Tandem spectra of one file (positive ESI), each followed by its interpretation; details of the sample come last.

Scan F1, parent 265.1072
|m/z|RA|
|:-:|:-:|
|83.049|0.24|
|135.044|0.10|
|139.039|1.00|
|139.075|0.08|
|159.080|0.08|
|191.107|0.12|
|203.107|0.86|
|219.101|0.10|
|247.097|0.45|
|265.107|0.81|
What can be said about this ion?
The ion is C14H17O5+. Confidence 1.00. Observed at 4.3 min.
Peaks: 83.049 C5H7O+; 135.044 C8H7O2+; 139.039 C7H7O3+; 139.075 C8H11O2+; 159.080 C11H11O+; 191.107 C12H15O2+ loss of C2H2O3; 203.107 C13H15O2+ loss of CH2O3; 219.101 C13H15O3+ loss of CH2O2; 247.097 C14H15O4+ loss of H2O; 265.107 precursor

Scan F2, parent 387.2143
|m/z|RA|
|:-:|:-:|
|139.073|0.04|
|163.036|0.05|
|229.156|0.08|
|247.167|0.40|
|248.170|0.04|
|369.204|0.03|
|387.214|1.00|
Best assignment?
Ion C21H32NaO5+, likely [M+Na]+ of C21H32O5; structure open. Confidence 0.95. Observed at 4.3 min.
Peaks: 139.073 C6H12NaO2+; 163.036 C7H8NaO3+; 229.156 C14H22NaO+; 247.167 C14H24NaO2+; 369.204 C21H30NaO4+ loss of H2O; 387.214 precursor
Candidates for C21H32O5 [M+Na]+, with the chance of each: Talarolutin B, CC1CC(=O)C2=C(O1)OC1(C)CCC3C(C)(C)C(O)CC(O)C3(C)C1C2: 0.21; Tricycloalternarene 6a, CC(CCC(O)C(C)(C)O)C1=CCC2(C)OC3=C(CC12)C(=O)CCC3O: 0.11; Tricycloalternarene E, CC(CO)CCCC(C)C1=CCC2(C)OC3=C(CC12O)C(=O)C(O)CC3: 0.11; Tricycloalternarene 6b, CC(CCC(O)C(C)(C)O)C1=CCC2(C)OC3=C(CC12)C(=O)C(O)CC3: 0.08; none of these: 0.49

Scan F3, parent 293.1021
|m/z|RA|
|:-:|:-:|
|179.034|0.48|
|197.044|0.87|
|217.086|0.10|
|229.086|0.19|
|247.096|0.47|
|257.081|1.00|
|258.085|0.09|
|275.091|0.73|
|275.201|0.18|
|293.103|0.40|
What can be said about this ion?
Ion C15H17O6+, likely [M+H]+ of C15H16O6; structure open. Confidence 0.77. Observed at 4.3 min.
Peaks: 179.034 C9H7O4+; 197.044 C9H9O5+ loss of C6H8O; 217.086 C13H13O3+ loss of C2H4O3; 229.086 C14H13O3+ loss of CH2O2 + H2O; 247.096 C14H15O4+ loss of CH2O2; 257.081 C15H13O4+ loss of 2 H2O; 275.091 C15H15O5+ loss of H2O; 293.103 precursor

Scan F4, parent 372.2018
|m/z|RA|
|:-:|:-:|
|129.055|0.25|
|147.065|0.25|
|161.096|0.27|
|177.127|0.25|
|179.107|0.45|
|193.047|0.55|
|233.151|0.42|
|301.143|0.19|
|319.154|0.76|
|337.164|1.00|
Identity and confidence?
Ion C18H30NO7+, likely [M+NH4]+ of C18H26O7; structure open. Confidence 0.99. Observed at 4.3 min.
Peaks: 129.055 C6H9O3+; 147.065 C6H11O4+; 161.096 C11H13O+; 177.127 C12H17O+; 179.107 C11H15O2+; 301.143 C18H21O4+ loss of H9NO3; 319.154 C18H23O5+ loss of 2 H2O + NH3; 337.164 C18H25O6+ loss of H2O + NH3

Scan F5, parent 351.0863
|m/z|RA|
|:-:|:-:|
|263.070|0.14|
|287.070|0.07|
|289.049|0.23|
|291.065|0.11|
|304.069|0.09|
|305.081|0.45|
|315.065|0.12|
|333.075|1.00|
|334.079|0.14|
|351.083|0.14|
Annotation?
The ion is C20H15O6+. Confidence 0.99. Observed at 4.4 min.
Peaks: 263.070 C17H11O3+ loss of C3H4O3; 287.070 C19H11O3+ loss of CH2O2 + H2O; 291.065 C18H11O4+ loss of C2H4O2; 305.081 C19H13O4+ loss of CH2O2; 315.065 C20H11O4+ loss of 2 H2O; 333.075 C20H13O5+ loss of H2O; 351.083 precursor

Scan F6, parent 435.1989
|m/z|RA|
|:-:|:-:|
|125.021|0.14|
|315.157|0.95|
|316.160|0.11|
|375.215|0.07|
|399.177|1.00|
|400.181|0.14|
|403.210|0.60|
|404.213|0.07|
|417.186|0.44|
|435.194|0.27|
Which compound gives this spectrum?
Ion C21H32NaO8+, likely [M+Na]+ of C21H32O8; structure open. Confidence 0.91. Observed at 4.4 min.
Peaks: 125.021 C4H6NaO3+; 315.157 C17H24NaO4+; 435.194 precursor

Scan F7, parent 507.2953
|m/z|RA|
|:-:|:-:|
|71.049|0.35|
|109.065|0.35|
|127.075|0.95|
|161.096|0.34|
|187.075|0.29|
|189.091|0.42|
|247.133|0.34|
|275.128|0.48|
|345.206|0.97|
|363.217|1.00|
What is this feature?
Best ion formula, uncertain: C28H43O8+. Confidence 0.81. Observed at 4.3 min.
Peaks: 71.049 C4H7O+; 109.065 C7H9O+; 127.075 C7H11O2+; 161.096 C11H13O+; 187.075 C12H11O2+; 189.091 C12H13O2+; 247.133 C15H19O3+; 275.128 C16H19O4+; 345.206 C21H29O4+; 363.217 C21H31O5+

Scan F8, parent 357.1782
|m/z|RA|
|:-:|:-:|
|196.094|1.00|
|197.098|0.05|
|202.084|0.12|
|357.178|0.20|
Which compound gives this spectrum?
Ion C18H26N2NaO4+, likely [M+Na]+ of C18H26N2O4; structure open. Class: Carboxylic acids and derivatives. Confidence 1.00. Observed at 4.4 min.
Peaks: 196.094 C8H15NNaO3+; 202.084 C10H13NNaO2+; 357.178 precursor
Candidates for C18H26N2O4 [M+Na]+, with the chance of each: Simplicilliumtide H, CCC(C)C(NC(C)=O)C(=O)N(C)C(Cc1ccccc1)C(=O)O: 0.28; CC(=O)NC(CC(C)C)C(=O)N(C)C(Cc1ccccc1)C(=O)O (in silico): 0.10; CC(NC(=O)C(C)(C)C)C(=O)N(C)C(Cc1ccccc1)C(=O)O: 0.06; none of these: 0.56

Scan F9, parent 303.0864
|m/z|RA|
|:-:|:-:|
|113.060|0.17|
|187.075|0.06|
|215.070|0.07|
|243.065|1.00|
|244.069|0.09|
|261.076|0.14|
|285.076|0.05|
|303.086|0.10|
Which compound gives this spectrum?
The ion is C16H15O6+. Confidence 1.00. Observed at 4.3 min.
Peaks: 113.060 C6H9O2+; 187.075 C12H11O2+; 215.070 C13H11O3+ loss of C3H4O3; 243.065 C14H11O4+ loss of C2H4O2; 261.076 C14H13O5+ loss of C2H2O; 285.076 C16H13O5+ loss of H2O; 303.086 precursor

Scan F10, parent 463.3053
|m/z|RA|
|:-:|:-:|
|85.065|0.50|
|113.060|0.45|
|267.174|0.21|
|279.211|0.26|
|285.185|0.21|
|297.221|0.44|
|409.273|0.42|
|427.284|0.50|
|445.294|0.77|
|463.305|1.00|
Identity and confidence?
The ion is C27H43O6+. Class: Steroids and steroid derivatives. Confidence 1.00. Observed at 4.4 min.
Peaks: 85.065 C5H9O+; 113.060 C6H9O2+; 285.185 C19H25O2+; 297.221 C21H29O+; 409.273 C27H37O3+ loss of 3 H2O; 427.284 C27H39O4+ loss of 2 H2O; 445.294 C27H41O5+ loss of H2O; 463.305 precursor

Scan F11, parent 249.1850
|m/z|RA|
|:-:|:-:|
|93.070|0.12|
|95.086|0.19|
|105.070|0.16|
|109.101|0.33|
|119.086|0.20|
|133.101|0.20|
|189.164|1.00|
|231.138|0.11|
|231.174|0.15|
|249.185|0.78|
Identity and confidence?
The ion is C16H25O2+. Confidence 1.00. Observed at 4.3 min.
Peaks: 93.070 C7H9+; 95.086 C7H11+; 105.070 C8H9+; 109.101 C8H13+; 119.086 C9H11+; 133.101 C10H13+; 189.164 C14H21+ loss of C2H4O2; 231.174 C16H23O+ loss of H2O; 249.185 precursor

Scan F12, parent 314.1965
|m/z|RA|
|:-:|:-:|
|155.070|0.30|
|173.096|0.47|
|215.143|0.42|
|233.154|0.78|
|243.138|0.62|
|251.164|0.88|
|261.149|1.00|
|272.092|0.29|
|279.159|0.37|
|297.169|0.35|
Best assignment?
Ion C16H28NO5+, likely [M+NH4]+ of C16H24O5; structure open. Confidence 0.99. Observed at 4.3 min.
Peaks: 155.070 C8H11O3+; 215.143 C15H19O+ loss of CH9NO4; 233.154 C15H21O2+ loss of CH7NO3; 243.138 C16H19O2+ loss of H9NO3; 251.164 C15H23O3+ loss of CH5NO2; 261.149 C16H21O3+ loss of 2 H2O + NH3; 279.159 C16H23O4+ loss of H2O + NH3

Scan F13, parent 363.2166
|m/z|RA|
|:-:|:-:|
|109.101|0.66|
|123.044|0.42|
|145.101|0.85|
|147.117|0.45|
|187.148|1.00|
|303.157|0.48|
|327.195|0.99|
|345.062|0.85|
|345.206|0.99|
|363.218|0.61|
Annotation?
The ion is C21H31O5+. Confidence 1.00. Observed at 4.3 min.
Peaks: 109.101 C8H13+; 123.044 C7H7O2+; 145.101 C11H13+; 147.117 C11H15+; 187.148 C14H19+; 327.195 C21H27O3+ loss of 2 H2O; 345.206 C21H29O4+ loss of H2O; 363.218 precursor

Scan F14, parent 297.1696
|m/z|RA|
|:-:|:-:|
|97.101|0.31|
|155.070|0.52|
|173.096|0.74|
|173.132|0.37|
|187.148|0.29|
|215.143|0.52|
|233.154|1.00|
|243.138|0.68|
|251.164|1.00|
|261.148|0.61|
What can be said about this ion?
The ion is C16H25O5+. Confidence 0.99. Observed at 4.3 min.
Peaks: 97.101 C7H13+; 155.070 C8H11O3+; 173.132 C13H17+; 187.148 C14H19+; 215.143 C15H19O+ loss of CH6O4; 233.154 C15H21O2+ loss of CH2O2 + H2O; 243.138 C16H19O2+ loss of 3 H2O; 251.164 C15H23O3+ loss of CH2O2; 261.148 C16H21O3+ loss of 2 H2O

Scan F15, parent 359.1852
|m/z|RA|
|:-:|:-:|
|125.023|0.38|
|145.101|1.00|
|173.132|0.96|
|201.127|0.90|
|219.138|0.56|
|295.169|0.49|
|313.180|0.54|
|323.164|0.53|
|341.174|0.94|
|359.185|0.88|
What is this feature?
The ion is C21H27O5+. Confidence 1.00. Observed at 4.3 min.
Peaks: 125.023 C6H5O3+; 145.101 C11H13+; 173.132 C13H17+; 201.127 C14H17O+; 219.138 C14H19O2+; 295.169 C20H23O2+ loss of CH2O2 + H2O; 313.180 C20H25O3+ loss of CH2O2; 323.164 C21H23O3+ loss of 2 H2O; 341.174 C21H25O4+ loss of H2O; 359.185 precursor

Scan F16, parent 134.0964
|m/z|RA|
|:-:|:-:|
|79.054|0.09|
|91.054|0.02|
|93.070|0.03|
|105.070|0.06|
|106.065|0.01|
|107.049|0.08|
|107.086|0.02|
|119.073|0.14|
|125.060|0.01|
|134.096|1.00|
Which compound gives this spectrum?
The ion is C9H12N+. May be an in-source fragment. Confidence 1.00. Observed at 4.4 min.
Peaks: 79.054 C6H7+ loss of C3H5N; 91.054 C7H7+ loss of C2H5N; 93.070 C7H9+ loss of C2H3N; 105.070 C8H9+ loss of CH3N; 106.065 C7H8N+ loss of C2H4; 107.086 C8H11+ loss of HCN; 119.073 C8H9N+•; 134.096 precursor

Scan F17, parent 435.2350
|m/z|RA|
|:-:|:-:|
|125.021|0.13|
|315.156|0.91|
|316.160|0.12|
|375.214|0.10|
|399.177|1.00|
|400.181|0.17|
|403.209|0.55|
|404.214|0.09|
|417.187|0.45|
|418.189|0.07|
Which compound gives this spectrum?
Unassigned. Observed at 4.3 min.

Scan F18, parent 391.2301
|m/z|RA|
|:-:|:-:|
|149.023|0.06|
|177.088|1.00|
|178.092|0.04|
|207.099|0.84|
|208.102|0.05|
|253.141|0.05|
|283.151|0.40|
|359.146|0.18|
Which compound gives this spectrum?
Putatively Hexa(methoxymethyl)melamine (C15H30N6O6, [M+H]+): COCN(COC)c1nc(N(COC)COC)nc(N(COC)COC)n1. Class: Organic nitrogen compounds > Organonitrogen compounds. Observed at 4.4 min.
Peaks: 177.088 C7H9N6+; 207.099 C8H11N6O+

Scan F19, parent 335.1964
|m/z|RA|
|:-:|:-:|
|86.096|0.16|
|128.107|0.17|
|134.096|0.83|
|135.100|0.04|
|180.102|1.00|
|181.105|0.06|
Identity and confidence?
Ion C18H27N2O4+, likely [M+H]+ of C18H26N2O4; structure open. Class: Carboxylic acids and derivatives. Confidence 1.00. Observed at 4.4 min.
Peaks: 86.096 C5H12N+; 128.107 C7H14NO+; 134.096 C9H12N+; 180.102 C10H14NO2+
Candidates for C18H26N2O4 [M+H]+, with the chance of each: Simplicilliumtide H, CCC(C)C(NC(C)=O)C(=O)N(C)C(Cc1ccccc1)C(=O)O: 0.24; CC(=O)NC(CC(C)C)C(=O)N(C)C(Cc1ccccc1)C(=O)O (in silico): 0.06; none of these: 0.70

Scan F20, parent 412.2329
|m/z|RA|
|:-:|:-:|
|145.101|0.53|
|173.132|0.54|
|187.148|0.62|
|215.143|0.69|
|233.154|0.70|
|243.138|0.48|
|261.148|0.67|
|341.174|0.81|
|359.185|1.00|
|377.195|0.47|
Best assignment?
The ion is C21H34NO7+. Confidence 0.96. Observed at 4.3 min.
Peaks: 145.101 C11H13+; 173.132 C13H17+; 187.148 C14H19+; 215.143 C15H19O+; 233.154 C15H21O2+; 261.148 C16H21O3+; 341.174 C21H25O4+ loss of H9NO3; 359.185 C21H27O5+ loss of 2 H2O + NH3; 377.195 C21H29O6+ loss of H2O + NH3

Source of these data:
Species: Alternaria
MS platform: Q Exactive
Study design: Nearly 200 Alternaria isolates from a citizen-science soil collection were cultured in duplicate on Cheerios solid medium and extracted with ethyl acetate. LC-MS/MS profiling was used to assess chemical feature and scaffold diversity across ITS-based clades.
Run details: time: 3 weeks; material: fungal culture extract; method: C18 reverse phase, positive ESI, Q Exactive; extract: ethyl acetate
Study: Chemical and Genetic Fungal Diversity
